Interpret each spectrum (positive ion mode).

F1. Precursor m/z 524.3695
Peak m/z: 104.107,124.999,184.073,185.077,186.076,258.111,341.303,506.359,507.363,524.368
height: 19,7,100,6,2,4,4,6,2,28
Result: Fragments are those of a lysophosphatidylcholine. Mass fits LPC 18:0, C26H54NO7P, as [M+H]+. Observed at 6.4 min.
Peak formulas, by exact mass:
- 524.368 C26H55NO7P+ precursor
- 506.359 C26H53NO6P+
- 184.073 C5H15NO4P+
- 124.999 C2H6O4P+
- 104.107 C5H14NO+

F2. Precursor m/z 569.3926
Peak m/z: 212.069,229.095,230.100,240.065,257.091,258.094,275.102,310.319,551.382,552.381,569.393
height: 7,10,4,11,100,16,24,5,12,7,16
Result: No confident match or formula. Observed at 8.3 min.

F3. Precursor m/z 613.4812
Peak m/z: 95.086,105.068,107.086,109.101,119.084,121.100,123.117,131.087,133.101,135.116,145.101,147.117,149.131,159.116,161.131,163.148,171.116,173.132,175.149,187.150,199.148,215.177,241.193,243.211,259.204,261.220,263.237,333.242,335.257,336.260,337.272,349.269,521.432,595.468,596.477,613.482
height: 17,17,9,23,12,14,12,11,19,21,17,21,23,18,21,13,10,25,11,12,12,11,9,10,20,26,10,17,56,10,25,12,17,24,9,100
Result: C39H65O5+; most likely C39H64O5 as [M+H]+. No structure assigned. Likely class: Glycerolipids. Observed at 8.3 min.
Peak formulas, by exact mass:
- 613.482 C39H65O5+ precursor
- 595.468 C39H63O4+
- 521.432 C36H57O2+
- 337.272 C21H37O3+
- 335.257 C21H35O3+
- 333.242 C21H33O3+
- 263.237 C18H31O+
- 261.220 C18H29O+
- 259.204 C18H27O+
- 243.211 C18H27+
- 241.193 C18H25+
- 199.148 C15H19+
- 175.149 C13H19+
- 173.132 C13H17+
- 171.116 C13H15+
- 163.148 C12H19+
- 159.116 C12H15+
- 145.101 C11H13+
- 135.116 C10H15+
- 133.101 C10H13+
- 123.117 C9H15+
- 121.100 C9H13+
- 119.084 C9H11+
- 109.101 C8H13+
- 107.086 C8H11+
- 95.086 C7H11+

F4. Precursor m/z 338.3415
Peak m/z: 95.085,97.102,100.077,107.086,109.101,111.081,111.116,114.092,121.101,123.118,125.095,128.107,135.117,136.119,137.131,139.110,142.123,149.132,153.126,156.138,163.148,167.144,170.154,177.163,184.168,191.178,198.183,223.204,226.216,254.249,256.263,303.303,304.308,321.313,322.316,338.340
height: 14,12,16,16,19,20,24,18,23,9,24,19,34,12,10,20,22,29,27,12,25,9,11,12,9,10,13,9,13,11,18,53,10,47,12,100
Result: [M+H]+ of C22H43NO. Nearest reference: FA 22:1 amide; the fit is partial. Class: fatty acid amide. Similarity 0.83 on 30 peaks. Observed at 8.6 min.
Peak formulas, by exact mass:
- 338.340 C22H44NO+ precursor
- 321.313 C22H41O+
- 303.303 C22H39+
- 177.163 C13H21+
- 170.154 C10H20NO+
- 167.144 C11H19O+
- 163.148 C12H19+
- 156.138 C9H18NO+
- 153.126 C10H17O+
- 149.132 C11H17+
- 142.123 C8H16NO+
- 135.117 C10H15+
- 128.107 C7H14NO+
- 125.095 C8H13O+
- 123.118 C9H15+
- 121.101 C9H13+
- 114.092 C6H12NO+
- 111.116 C8H15+
- 109.101 C8H13+
- 107.086 C8H11+
- 100.077 C5H10NO+
- 97.102 C7H13+
- 95.085 C7H11+

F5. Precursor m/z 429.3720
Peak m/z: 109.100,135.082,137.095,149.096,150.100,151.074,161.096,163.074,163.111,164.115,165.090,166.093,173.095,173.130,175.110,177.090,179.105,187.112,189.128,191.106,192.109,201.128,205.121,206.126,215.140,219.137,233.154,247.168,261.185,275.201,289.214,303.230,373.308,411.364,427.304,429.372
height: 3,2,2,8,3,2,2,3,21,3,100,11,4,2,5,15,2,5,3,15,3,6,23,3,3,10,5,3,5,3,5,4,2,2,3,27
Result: Ion formula C29H49O2+; adduct and structure open. Likely class: Prenol lipids. Observed at 9.2 min.
Peak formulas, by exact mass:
- 429.372 C29H49O2+ precursor
- 303.230 C20H31O2+
- 289.214 C19H29O2+
- 261.185 C17H25O2+
- 233.154 C15H21O2+
- 219.137 C14H19O2+
- 205.121 C13H17O2+
- 201.128 C14H17O+
- 191.106 C12H15O2+
- 187.112 C13H15O+
- 177.090 C11H13O2+
- 165.090 C10H13O2+
- 163.111 C11H15O+
- 149.096 C10H13O+

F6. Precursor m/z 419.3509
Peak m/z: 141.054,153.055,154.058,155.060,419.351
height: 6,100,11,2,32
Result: C27H47O3+; most likely C27H46O3 as [M+H]+. No structure assigned. Observed at 9.2 min.
Peak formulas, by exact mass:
- 419.351 C27H47O3+ precursor
- 153.055 C8H9O3+
- 141.054 C7H9O3+
Chance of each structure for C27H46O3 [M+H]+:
- CCCCCCCCCCCCCCCCCCCCC1=CC(=O)C=C(OC)C1=O (in silico) 8%
- COc1c(O)cc(O)cc1CCC(C)CCCC(C)CCCC(C)CCC=C(C)C 4%
- none of these 88%

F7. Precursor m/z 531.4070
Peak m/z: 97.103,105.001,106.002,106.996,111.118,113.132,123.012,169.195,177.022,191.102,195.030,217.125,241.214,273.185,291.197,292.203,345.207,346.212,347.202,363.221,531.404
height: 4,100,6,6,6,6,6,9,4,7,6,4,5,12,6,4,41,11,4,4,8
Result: C30H58O5S, [M+H]+: CCCCCCCCCCCCOC(=O)CCSCCC(=O)OCCCCCCC(O)CCCCC or an isomer (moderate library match). Chain, branch and double-bond positions are not determined. Class: Carboxylic acids and derivatives. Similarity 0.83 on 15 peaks. Observed at 9.3 min.
Peak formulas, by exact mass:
- 531.404 C30H59O5S+ precursor
- 363.221 C18H35O5S+
- 345.207 C18H33O4S+
- 273.185 C18H25O2+
- 241.214 C15H29O2+
- 177.022 C6H9O4S+
- 169.195 C12H25+
- 123.012 C3H7O3S+
- 113.132 C8H17+
- 111.118 C8H15+
- 105.001 C3H5O2S+

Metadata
Species: Solanum lycopersicum
Instrument: maXis
Material: dead petiole
Method: maXis QTOF, C18, positive mode
Project: 3D Nightshade MaXis
